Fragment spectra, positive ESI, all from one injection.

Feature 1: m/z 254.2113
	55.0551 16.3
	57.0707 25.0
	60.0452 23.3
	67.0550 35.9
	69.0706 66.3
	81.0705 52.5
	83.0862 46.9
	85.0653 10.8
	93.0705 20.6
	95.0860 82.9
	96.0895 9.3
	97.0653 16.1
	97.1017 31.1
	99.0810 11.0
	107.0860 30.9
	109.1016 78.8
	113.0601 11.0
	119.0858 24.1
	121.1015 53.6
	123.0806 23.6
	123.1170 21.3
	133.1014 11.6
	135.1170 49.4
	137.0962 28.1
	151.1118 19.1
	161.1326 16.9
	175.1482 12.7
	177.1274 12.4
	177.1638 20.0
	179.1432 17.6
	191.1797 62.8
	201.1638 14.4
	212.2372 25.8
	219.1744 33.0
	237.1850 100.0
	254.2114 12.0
Ion formula C15H28NO2+; adduct and structure open. RT = 4.5 min

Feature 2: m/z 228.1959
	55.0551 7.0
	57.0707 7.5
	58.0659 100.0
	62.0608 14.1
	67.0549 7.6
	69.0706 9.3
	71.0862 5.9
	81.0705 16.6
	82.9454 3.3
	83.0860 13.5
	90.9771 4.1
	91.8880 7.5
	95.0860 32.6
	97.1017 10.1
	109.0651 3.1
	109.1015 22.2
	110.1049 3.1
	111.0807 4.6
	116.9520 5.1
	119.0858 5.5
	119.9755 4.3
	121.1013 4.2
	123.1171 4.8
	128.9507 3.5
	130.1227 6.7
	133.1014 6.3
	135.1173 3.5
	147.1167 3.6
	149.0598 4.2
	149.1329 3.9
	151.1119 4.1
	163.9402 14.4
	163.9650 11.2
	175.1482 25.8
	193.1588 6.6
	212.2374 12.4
Ion formula C13H26NO2+; adduct and structure open. RT = 4.5 min

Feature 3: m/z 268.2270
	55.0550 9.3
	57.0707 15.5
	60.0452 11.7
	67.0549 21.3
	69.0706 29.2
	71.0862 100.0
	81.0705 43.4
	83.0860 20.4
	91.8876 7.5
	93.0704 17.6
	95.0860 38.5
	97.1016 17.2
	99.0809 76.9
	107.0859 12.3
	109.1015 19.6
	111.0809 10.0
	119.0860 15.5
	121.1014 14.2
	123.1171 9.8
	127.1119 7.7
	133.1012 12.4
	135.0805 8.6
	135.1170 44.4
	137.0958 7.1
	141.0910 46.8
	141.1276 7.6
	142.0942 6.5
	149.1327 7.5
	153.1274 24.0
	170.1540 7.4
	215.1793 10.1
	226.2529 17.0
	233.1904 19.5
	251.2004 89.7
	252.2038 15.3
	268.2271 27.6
Ion formula C16H30NO2+; adduct and structure open. RT = 4.7 min

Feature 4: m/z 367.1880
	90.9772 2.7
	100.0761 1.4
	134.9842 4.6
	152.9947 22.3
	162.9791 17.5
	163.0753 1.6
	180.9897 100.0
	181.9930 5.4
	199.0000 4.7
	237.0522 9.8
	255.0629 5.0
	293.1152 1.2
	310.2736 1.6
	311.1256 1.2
Ion C16H32O7P+, likely [M+H]+ of C16H31O7P; structure open. RT = 4.8 min.
Possible structures for C16H31O7P [M+H]+ (probability): CCCCOC(=O)CC(C(=O)O)P(=O)(OCCCC)OCCCC (in silico): 7%; CCCCOC(=O)CC(C(=O)OCCCC)P(=O)(OCC)OCC (in silico): 5%; not listed: 88%

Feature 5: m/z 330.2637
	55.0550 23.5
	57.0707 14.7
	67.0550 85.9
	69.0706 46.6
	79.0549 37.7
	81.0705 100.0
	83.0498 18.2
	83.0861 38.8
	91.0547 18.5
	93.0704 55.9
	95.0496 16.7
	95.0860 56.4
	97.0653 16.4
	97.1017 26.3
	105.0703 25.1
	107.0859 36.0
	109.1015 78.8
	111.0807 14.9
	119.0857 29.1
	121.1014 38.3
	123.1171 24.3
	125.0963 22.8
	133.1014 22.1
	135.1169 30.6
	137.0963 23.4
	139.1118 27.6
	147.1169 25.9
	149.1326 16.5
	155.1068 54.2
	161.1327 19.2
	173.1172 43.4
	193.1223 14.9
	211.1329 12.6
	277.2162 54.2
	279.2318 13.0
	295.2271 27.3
Ion C18H36NO4+, likely [M+NH4]+ of C18H32O4; structure open. RT = 4.8 min

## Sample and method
Sample origin: Homo sapiens
Mass spectrometer: Q Exactive
Study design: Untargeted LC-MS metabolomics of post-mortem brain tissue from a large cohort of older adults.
Material: brain tissue
Study: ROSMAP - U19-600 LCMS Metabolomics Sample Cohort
Tags: brain
